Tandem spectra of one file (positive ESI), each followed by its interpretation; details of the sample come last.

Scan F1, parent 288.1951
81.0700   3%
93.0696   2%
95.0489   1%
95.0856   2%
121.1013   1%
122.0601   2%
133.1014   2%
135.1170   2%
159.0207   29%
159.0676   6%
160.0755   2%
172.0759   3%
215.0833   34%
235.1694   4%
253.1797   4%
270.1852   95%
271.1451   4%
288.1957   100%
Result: Composition C18H26NO2+; not identified further. Likely class: Quinolines and derivatives. Retention time: 226 s.
Peak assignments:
m/z 270.1852 C18H24NO+ loss of H2O
m/z 288.1957 precursor

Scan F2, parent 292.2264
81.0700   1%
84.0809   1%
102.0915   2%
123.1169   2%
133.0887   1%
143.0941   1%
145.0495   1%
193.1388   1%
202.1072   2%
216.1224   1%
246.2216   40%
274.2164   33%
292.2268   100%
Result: Likely formula C18H29NO2 ([M+H]+, ion C18H30NO2+). Retention time: 224 s.
Peak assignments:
m/z 123.1169 C9H15+
m/z 246.2216 C17H28N+ loss of CH2O2
m/z 274.2164 C18H28NO+ loss of H2O
m/z 292.2268 precursor

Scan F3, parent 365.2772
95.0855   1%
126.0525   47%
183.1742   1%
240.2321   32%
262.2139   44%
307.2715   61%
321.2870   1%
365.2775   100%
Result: [M+Na]+ of C19H38N2O3: Lauramidopropyl betaine, CCCCCCCCCCCC(=O)NCCC[N+](C)(C)CC(=O)[O-], or an isomer much like it. Likely class: Carboxylic acids and derivatives. Retention time: 234 s.
Peak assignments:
m/z 126.0525 C4H9NNaO2+
m/z 240.2321 C15H30NO+
m/z 262.2139 C15H29NNaO+
m/z 307.2715 C17H36N2NaO+ loss of C2H2O2
m/z 365.2775 precursor
Candidates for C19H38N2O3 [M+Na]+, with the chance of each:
Lauramidopropyl betaine, CCCCCCCCCCCC(=O)NCCC[N+](C)(C)CC(=O)[O-] 0.94
none of these 0.06

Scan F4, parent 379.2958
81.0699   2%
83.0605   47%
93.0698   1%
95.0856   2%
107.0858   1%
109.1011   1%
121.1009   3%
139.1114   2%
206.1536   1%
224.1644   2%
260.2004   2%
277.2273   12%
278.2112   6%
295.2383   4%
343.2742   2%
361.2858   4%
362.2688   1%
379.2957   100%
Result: Composition C22H39N2O3+; not identified further. Retention time: 234 s.
Peak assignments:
m/z 81.0699 C6H9+
m/z 83.0605 C4H7N2+
m/z 95.0856 C7H11+
m/z 121.1009 C9H13+
m/z 260.2004 C17H26NO+
m/z 277.2273 C17H29N2O+
m/z 278.2112 C17H28NO2+
m/z 295.2383 C17H31N2O2+ loss of C5H8O
m/z 343.2742 C22H35N2O+ loss of 2 H2O
m/z 361.2858 C22H37N2O2+ loss of H2O
m/z 379.2957 precursor
Candidates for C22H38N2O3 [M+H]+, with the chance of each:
O=C(O)C=CC(CCCCCCCCCCCCCCO)NC1=NC=CC1 (in silico) 0.21
none of these 0.79

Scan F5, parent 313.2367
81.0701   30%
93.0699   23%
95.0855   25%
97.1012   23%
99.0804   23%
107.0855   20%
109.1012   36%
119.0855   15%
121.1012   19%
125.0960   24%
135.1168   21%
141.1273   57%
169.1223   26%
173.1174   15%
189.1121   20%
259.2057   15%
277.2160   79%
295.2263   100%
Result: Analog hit: FA 18:2;O3 | [M+H-H2O]+ | delta +2.0157 | +H2. That gives C18H33O4+. The link is tentative. Retention time: 229 s.
Peak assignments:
m/z 81.0701 C6H9+
m/z 93.0699 C7H9+
m/z 95.0855 C7H11+
m/z 97.1012 C7H13+
m/z 99.0804 C6H11O+
m/z 107.0855 C8H11+
m/z 109.1012 C8H13+
m/z 119.0855 C9H11+
m/z 121.1012 C9H13+
m/z 125.0960 C8H13O+
m/z 135.1168 C10H15+
m/z 259.2057 C18H27O+ loss of 3 H2O
m/z 277.2160 C18H29O2+ loss of 2 H2O
m/z 295.2263 C18H31O3+ loss of H2O

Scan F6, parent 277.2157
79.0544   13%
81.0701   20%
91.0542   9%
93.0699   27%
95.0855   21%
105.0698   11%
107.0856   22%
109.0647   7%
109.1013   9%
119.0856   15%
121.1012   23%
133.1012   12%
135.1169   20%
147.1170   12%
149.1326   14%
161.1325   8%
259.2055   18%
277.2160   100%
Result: Composition C18H29O2+; not identified further. Retention time: 237 s.
Peak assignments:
m/z 79.0544 C6H7+
m/z 81.0701 C6H9+
m/z 91.0542 C7H7+
m/z 93.0699 C7H9+
m/z 95.0855 C7H11+
m/z 105.0698 C8H9+
m/z 107.0856 C8H11+
m/z 109.0647 C7H9O+
m/z 109.1013 C8H13+
m/z 119.0856 C9H11+
m/z 121.1012 C9H13+
m/z 133.1012 C10H13+
m/z 135.1169 C10H15+
m/z 147.1170 C11H15+
m/z 149.1326 C11H17+
m/z 161.1325 C12H17+
m/z 259.2055 C18H27O+ loss of H2O
m/z 277.2160 precursor

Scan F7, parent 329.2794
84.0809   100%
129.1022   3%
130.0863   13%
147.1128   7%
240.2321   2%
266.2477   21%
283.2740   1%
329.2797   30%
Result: Level 2: Lauroyl Lysine | C18H36N2O3 | [M+H]+ | CCCCCCCCCCCC(=O)NCCCCC(N)C(=O)O Chain isomers are possible. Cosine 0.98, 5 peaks. Retention time: 234 s.
Peak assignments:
m/z 84.0809 C5H10N+
m/z 129.1022 C6H13N2O+
m/z 130.0863 C6H12NO2+
m/z 147.1128 C6H15N2O2+
m/z 266.2477 C17H32NO+ loss of CH5NO2
m/z 329.2797 precursor

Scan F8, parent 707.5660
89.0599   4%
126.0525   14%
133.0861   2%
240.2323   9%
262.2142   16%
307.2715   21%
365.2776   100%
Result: Composition C38H76N4NaO6+; not identified further. Likely class: Carboxylic acids and derivatives. Retention time: 236 s.
Peak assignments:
m/z 126.0525 C4H9NNaO2+
m/z 240.2323 C15H30NO+
m/z 262.2142 C15H29NNaO+
m/z 365.2776 C19H38N2NaO3+

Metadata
Species: Homo sapiens
Instrument: Q Exactive
Preparation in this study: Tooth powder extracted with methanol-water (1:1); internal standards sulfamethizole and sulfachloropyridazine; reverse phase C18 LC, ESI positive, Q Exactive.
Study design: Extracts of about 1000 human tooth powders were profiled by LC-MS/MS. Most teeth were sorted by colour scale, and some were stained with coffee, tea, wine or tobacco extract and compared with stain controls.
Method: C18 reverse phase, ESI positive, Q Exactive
Clinical group: no disease reported
Material: tooth powder
Extract: methanol-water (1:1)
Project: phase2 1000 teeth
